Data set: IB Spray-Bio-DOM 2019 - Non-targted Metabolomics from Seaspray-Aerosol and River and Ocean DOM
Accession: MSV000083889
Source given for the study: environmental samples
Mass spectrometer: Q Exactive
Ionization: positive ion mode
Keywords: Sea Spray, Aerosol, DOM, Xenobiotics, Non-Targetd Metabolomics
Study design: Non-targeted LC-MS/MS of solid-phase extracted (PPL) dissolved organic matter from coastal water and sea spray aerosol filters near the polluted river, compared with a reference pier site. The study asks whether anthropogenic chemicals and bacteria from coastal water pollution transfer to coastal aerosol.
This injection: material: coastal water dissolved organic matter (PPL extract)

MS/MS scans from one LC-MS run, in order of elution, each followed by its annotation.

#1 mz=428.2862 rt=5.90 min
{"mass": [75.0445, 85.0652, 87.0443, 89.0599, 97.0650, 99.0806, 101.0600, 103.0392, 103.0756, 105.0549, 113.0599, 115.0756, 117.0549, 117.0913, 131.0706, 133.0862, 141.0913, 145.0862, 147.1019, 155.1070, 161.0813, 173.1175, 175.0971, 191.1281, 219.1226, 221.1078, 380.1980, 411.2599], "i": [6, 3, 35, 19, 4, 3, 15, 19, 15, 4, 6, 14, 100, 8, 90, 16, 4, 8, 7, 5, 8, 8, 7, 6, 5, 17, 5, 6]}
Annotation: Likely formula C19H38O9 ([M+NH4]+, ion C19H42NO9+). Likely class: Carboxylic acids and derivatives.
Annotated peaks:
411.2599 = C19H39O9+ loss of NH3
219.1226 = C10H19O5+
191.1281 = C9H19O4+
175.0971 = C8H15O4+
173.1175 = C9H17O3+
161.0813 = C7H13O4+
155.1070 = C9H15O2+
147.1019 = C7H15O3+
145.0862 = C7H13O3+
131.0706 = C6H11O3+
117.0913 = C6H13O2+
117.0549 = C5H9O3+
115.0756 = C6H11O2+
113.0599 = C6H9O2+
103.0756 = C5H11O2+
103.0392 = C4H7O3+
101.0600 = C5H9O2+
97.0650 = C6H9O+
89.0599 = C4H9O2+
87.0443 = C4H7O2+
75.0445 = C3H7O2+

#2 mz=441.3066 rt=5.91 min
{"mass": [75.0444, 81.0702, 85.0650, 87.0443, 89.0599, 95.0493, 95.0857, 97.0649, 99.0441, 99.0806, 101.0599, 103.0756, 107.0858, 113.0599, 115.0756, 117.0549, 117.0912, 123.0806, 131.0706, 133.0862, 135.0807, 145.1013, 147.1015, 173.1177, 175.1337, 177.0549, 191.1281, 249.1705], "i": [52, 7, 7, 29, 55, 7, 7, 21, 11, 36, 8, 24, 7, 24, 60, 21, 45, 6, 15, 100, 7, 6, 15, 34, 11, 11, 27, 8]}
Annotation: Likely formula C21H44O9 ([M+H]+, ion C21H45O9+).
Annotated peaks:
249.1705 = C12H25O5+
191.1281 = C9H19O4+
177.0549 = C10H9O3+
175.1337 = C9H19O3+
173.1177 = C9H17O3+
147.1015 = C7H15O3+
145.1013 = C11H13+
135.0807 = C9H11O+
131.0706 = C6H11O3+
123.0806 = C8H11O+
117.0912 = C6H13O2+
117.0549 = C5H9O3+
115.0756 = C6H11O2+
113.0599 = C6H9O2+
107.0858 = C8H11+
103.0756 = C5H11O2+
101.0599 = C5H9O2+
99.0806 = C6H11O+
99.0441 = C5H7O2+
97.0649 = C6H9O+
95.0857 = C7H11+
95.0493 = C6H7O+
89.0599 = C4H9O2+
87.0443 = C4H7O2+
85.0650 = C5H9O+
81.0702 = C6H9+
75.0444 = C3H7O2+

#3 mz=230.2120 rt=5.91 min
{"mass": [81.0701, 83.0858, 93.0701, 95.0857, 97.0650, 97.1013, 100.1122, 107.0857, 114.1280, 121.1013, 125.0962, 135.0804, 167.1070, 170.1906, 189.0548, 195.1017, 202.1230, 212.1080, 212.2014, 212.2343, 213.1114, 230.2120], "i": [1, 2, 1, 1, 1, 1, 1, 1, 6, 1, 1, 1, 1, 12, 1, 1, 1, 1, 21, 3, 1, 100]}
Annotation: Likely formula C13H27NO2 ([M+H]+, ion C13H28NO2+).
Annotated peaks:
230.2120 = precursor
212.2014 = C13H26NO+ loss of H2O
170.1906 = C11H24N+ loss of C2H4O2
114.1280 = C7H16N+
107.0857 = C8H11+
100.1122 = C6H14N+
97.1013 = C7H13+
83.0858 = C6H11+
Chance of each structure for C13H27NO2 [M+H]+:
CC(=O)NCCCCCCCCCC(C)O (in silico) (0.08)
CC(=O)NCCCCCCCCCCCO (in silico) (0.04)
CC(=O)NCCCCCCCCC(C)(C)O (in silico) (0.04)
none of these (0.84)
